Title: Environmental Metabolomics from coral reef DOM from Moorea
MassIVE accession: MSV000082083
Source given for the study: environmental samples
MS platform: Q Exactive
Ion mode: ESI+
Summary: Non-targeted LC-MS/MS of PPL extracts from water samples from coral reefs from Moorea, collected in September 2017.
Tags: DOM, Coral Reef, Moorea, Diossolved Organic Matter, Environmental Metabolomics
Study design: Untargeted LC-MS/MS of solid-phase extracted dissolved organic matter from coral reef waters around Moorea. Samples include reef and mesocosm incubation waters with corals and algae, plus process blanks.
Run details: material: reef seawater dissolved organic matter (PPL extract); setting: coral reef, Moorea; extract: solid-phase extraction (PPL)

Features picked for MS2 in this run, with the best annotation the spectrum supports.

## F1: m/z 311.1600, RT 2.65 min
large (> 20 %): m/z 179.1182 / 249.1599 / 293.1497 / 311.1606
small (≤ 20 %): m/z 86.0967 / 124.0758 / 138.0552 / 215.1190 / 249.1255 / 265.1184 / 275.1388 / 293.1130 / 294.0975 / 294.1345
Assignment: Best ion formula, uncertain: C15H23N2O5+.

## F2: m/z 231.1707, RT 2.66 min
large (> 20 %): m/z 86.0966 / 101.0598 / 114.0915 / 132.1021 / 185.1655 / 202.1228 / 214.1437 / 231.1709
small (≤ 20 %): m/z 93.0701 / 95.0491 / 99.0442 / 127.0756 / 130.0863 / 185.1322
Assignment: Likely formula C11H22N2O3 ([M+H]+, ion C11H23N2O3+). Class: Carboxylic acids and derivatives.

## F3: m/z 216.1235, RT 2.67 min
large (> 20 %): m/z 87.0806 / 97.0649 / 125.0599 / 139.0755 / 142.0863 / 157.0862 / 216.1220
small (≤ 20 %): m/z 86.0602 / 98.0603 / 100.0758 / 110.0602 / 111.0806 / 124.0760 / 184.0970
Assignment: Main product ions: 157.0862 C8H13O3+, 139.0755 C8H11O2+, 125.0599 C7H9O2+. The ion is C10H18NO4+.

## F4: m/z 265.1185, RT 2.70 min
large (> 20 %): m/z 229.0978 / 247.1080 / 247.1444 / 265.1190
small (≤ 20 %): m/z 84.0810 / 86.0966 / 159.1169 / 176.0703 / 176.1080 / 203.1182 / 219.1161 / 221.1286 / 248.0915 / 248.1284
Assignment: The ion is C13H17N2O4+.

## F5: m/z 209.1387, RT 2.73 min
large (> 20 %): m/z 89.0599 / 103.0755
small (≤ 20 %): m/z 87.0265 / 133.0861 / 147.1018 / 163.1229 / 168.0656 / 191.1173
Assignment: Assigned ions: 103.0755 C5H11O2+, 89.0599 C4H9O2+. Likely formula C9H20O5 ([M+H]+, ion C9H21O5+).
Ranked candidates for C9H20O5 [M+H]+: COCCOCCOCCOCCO 0.44; not listed 0.56

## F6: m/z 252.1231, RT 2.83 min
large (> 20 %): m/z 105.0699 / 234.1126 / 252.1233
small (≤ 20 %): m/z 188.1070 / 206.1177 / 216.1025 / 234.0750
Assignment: Assigned ions: 234.1126 C13H16NO3+, 206.1177 C12H16NO2+, 105.0699 C8H9+. Level 3: related to the [M+H]+ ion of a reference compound, CC(O)C(NCCc1ccccc1)C(=O)O, with +CO (+27.9949 Da). 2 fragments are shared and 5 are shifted. That gives C13H17NO4 ([M+H]+). The scaffold is a hypothesis.

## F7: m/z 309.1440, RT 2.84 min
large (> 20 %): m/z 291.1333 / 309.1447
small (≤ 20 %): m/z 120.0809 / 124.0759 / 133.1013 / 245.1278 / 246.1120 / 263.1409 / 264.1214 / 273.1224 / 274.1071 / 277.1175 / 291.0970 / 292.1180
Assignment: The ion is C15H21N2O5+.

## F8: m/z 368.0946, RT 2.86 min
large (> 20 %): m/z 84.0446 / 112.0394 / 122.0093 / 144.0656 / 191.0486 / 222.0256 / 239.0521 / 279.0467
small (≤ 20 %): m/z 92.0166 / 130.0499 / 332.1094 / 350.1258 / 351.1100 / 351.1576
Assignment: Likely formula C12H21N3O6S2 ([M+H]+, ion C12H22N3O6S2+).

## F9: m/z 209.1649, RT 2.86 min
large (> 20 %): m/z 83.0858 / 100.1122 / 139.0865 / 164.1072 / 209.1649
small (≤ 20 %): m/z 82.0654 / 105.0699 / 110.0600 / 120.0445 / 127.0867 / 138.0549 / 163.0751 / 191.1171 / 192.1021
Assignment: The ion is C12H21N2O+.

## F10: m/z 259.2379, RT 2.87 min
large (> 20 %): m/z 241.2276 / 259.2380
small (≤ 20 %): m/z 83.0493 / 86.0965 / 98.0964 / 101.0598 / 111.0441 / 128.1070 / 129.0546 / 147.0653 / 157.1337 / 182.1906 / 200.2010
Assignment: Main product ions: 241.2276 C14H29N2O+, 128.1070 C7H14NO+, 101.0598 C5H9O2+, 86.0965 C5H12N+. Likely formula C14H30N2O2 ([M+H]+, ion C14H31N2O2+). Class: Carboxylic acids and derivatives.

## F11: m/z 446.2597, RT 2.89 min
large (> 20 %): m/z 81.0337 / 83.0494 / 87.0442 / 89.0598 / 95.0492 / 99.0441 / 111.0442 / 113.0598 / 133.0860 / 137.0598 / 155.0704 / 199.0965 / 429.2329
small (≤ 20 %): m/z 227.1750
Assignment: Likely formula C18H36O11 ([M+NH4]+, ion C18H40NO11+). Class: Organooxygen compounds.

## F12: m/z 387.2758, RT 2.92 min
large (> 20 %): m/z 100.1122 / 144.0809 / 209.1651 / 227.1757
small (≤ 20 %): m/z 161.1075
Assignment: Likely formula C22H34N4O2 ([M+H]+, ion C22H35N4O2+). Class: Indoles and derivatives.

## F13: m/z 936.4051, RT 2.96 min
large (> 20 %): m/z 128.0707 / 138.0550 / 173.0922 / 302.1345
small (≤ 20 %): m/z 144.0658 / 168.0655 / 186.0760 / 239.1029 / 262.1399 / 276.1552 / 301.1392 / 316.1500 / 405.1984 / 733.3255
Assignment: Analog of (NAG)(anNAM)-AemG (CC(=O)NC1C(OC2C3COC(O3)C(NC(C)=O)C2OC(C)C(=O)NC(C)C(=O)NC(CCC(=O)NC(CCCC(N)C(=O)O)C(=O)NCC(=O)O)C(=O)O)OC(CO)C(O)C1O); mass difference +28.0313, +C2H4. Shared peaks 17, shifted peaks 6. Formula C38H61N7O20, [M+H]+. The formula is firmer than the structure.

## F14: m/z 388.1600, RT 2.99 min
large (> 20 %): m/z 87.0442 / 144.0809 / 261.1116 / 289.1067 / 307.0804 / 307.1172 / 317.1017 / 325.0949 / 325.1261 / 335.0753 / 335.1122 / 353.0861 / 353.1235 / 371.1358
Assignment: Fragments: 353.1235 C17H21O8+, 335.1122 C17H19O7+, 307.1172 C16H19O6+, 289.1067 C16H17O5+, 261.1116 C15H17O4+, 87.0442 C4H7O2+. The ion is C17H26NO9+.

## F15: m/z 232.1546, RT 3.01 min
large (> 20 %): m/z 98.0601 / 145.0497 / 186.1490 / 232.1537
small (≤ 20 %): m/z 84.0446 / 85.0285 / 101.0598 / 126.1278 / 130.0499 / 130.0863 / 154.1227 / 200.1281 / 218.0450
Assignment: The ion is C11H22NO4+. Class: Carboxylic acids and derivatives.

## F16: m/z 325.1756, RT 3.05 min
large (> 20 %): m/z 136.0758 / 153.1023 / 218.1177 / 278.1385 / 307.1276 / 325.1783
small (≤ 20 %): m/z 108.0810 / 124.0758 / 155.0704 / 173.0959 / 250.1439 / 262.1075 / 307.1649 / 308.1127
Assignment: Unassigned.

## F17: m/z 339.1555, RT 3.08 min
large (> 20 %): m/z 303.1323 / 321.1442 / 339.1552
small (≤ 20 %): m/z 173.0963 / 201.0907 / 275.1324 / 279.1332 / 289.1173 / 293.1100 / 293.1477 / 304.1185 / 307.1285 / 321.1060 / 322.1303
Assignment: The ion is C16H23N2O6+.
Ranked candidates for C16H22N2O6 [M+H]+: Pyriferine b, C=C1CCC(OC)C(=O)C1=C(O)C1(C)NC(=O)CCC(N)C(=O)O1 0.13; not listed 0.87

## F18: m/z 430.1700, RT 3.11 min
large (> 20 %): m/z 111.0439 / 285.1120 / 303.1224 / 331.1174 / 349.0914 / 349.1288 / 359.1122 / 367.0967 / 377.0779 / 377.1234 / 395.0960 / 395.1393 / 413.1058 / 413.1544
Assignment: The ion is C19H28NO10+.

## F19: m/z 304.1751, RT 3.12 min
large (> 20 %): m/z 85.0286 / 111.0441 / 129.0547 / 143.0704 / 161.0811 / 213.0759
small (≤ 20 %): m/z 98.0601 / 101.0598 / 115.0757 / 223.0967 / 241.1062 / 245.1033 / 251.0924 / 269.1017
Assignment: [M+H]+ of CAR 7:1;O2, C14H25NO6 (rule-based lipid annotation).

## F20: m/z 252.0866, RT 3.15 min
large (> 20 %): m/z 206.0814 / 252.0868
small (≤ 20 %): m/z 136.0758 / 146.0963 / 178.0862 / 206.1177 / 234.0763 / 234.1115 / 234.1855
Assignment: Assigned ions: 234.0763 C12H12NO4+, 206.0814 C11H12NO3+, 178.0862 C10H12NO2+, 146.0963 C10H12N+, 136.0758 C8H10NO+. Formula C12H13NO5 ([M+H]+), rings plus double bonds: 7. No structure assigned.

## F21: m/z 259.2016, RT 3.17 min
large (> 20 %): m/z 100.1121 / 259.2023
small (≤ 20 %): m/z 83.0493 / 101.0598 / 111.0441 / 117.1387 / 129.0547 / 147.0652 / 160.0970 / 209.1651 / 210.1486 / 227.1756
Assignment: Likely formula C13H26N2O3 ([M+H]+, ion C13H27N2O3+). Class: Fatty Acyls.
Ranked candidates for C13H26N2O3 [M+H]+: methyl 6-(6-aminohexylamino)-6-oxohexanoate, COC(=O)CCCCC(=O)NCCCCCCN 0.45; 7-(6-aminohexylamino)-7-oxoheptanoic acid, NCCCCCCNC(=O)CCCCCC(=O)O 0.18; not listed 0.37

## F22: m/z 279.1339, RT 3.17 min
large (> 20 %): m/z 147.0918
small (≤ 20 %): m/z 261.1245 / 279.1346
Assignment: Main product ions: 261.1245 C14H17N2O3+, 147.0918 C9H11N2+. The ion is C14H19N2O4+. Class: Nucleoside and nucleotide analogues.

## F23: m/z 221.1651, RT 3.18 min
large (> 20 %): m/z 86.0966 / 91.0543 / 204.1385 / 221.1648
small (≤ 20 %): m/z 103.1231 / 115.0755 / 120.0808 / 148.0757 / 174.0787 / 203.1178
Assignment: Fragment formulas: 204.1385 C13H18NO+, 148.0757 C9H10NO+, 120.0808 C8H10N+, 103.1231 C5H15N2+, 91.0543 C7H7+, 86.0966 C5H12N+. Likely formula C13H20N2O ([M+H]+, ion C13H21N2O+). Class: Benzene and substituted derivatives.
Ranked candidates for C13H20N2O [M+H]+: N-(5-aminopentyl)-2-phenylacetamide, NCCCCCNC(=O)Cc1ccccc1 (in silico) 0.23; not listed 0.77

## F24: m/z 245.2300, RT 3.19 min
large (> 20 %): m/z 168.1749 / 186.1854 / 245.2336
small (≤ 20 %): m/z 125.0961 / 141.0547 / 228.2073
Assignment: No confident match or formula.

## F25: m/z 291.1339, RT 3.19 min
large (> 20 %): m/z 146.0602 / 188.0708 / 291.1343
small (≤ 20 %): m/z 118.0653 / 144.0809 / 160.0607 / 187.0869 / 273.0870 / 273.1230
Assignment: Main product ions: 188.0708 C11H10NO2+, 160.0607 C6H10NO4+, 146.0602 C9H8NO+. The ion is C15H19N2O4+.

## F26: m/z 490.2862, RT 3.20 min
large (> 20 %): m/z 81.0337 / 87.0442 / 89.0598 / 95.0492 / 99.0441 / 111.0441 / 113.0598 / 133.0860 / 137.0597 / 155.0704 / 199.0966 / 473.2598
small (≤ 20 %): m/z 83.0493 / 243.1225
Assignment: Fragments: 155.0704 C8H11O3+, 111.0441 C6H7O2+, 89.0598 C4H9O2+. Likely formula C20H40O12 ([M+NH4]+, ion C20H44NO12+). Class: Organooxygen compounds.

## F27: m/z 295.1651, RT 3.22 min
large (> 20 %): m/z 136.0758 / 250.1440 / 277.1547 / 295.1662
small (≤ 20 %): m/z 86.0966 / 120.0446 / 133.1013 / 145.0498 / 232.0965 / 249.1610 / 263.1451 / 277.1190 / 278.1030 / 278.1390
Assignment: Fragments: 277.1547 C15H21N2O3+, 250.1440 C14H20NO3+, 136.0758 C8H10NO+. Likely formula C15H22N2O4 ([M+H]+, ion C15H23N2O4+). Class: Carboxylic acids and derivatives.

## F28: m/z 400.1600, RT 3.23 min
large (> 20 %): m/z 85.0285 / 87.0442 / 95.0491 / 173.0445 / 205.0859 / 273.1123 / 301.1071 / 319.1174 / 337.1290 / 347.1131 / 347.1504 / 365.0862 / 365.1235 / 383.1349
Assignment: The ion is C18H26NO9+.

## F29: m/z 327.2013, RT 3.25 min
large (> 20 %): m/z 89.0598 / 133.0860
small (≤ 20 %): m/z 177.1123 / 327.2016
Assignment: The ion is C14H31O8+. Class: Organooxygen compounds.

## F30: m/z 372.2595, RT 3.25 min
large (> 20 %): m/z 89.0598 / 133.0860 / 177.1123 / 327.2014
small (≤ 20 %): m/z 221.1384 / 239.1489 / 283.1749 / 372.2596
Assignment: Likely formula C16H34O8 ([M+NH4]+, ion C16H38NO8+). Class: Organooxygen compounds.
Ranked candidates for C16H34O8 [M+NH4]+: CCOCCOCCOCCOCCOCCOCCOCCO 0.20; not listed 0.80
